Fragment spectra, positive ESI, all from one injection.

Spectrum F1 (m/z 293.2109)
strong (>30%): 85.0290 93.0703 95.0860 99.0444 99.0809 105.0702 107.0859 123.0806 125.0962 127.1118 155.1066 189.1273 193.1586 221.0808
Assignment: The ion is C18H29O3+. Estimated probability 1.00. Observed at 3.3 min.
Fragment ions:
  m/z 193.1586 C13H21O+
  m/z 189.1273 C13H17O+
  m/z 155.1066 C9H15O2+
  m/z 127.1118 C8H15O+
  m/z 125.0962 C8H13O+
  m/z 123.0806 C8H11O+
  m/z 107.0859 C8H11+
  m/z 105.0702 C8H9+
  m/z 99.0809 C6H11O+
  m/z 99.0444 C5H7O2+
  m/z 95.0860 C7H11+
  m/z 93.0703 C7H9+
  m/z 85.0290 C4H5O2+

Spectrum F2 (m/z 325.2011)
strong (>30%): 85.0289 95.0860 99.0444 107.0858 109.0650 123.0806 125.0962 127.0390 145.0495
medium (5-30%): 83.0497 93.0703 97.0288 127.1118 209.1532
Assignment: The ion is C18H29O5+. Estimated probability 1.00. Observed at 3.4 min.
Fragment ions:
  m/z 209.1532 C13H21O2+
  m/z 145.0495 C6H9O4+
  m/z 127.1118 C8H15O+
  m/z 127.0390 C6H7O3+
  m/z 125.0962 C8H13O+
  m/z 123.0806 C8H11O+
  m/z 109.0650 C7H9O+
  m/z 107.0858 C8H11+
  m/z 99.0444 C5H7O2+
  m/z 97.0288 C5H5O2+
  m/z 95.0860 C7H11+
  m/z 93.0703 C7H9+
  m/z 85.0289 C4H5O2+
  m/z 83.0497 C5H7O+

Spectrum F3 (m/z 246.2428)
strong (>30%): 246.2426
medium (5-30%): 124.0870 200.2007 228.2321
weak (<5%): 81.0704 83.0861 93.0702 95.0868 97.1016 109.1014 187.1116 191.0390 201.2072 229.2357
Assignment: The ion is C14H32NO2+. Estimated probability 0.97. Observed at 3.4 min.
Fragment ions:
  m/z 246.2426 C14H32NO2+ (precursor)
  m/z 228.2321 C14H30NO+ (H2O lost)
  m/z 200.2007 C12H26NO+ (C2H6O lost)
  m/z 109.1014 C8H13+
  m/z 97.1016 C7H13+
  m/z 93.0702 C7H9+
  m/z 83.0861 C6H11+
  m/z 81.0704 C6H9+

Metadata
Source given for the study: environmental samples
Acquired on: Q-Exactive
Preparation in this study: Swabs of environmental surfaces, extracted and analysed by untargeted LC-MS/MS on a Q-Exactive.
Material: environmental swab
Setting: human habitat
Project: MS Human Habitat Group 2
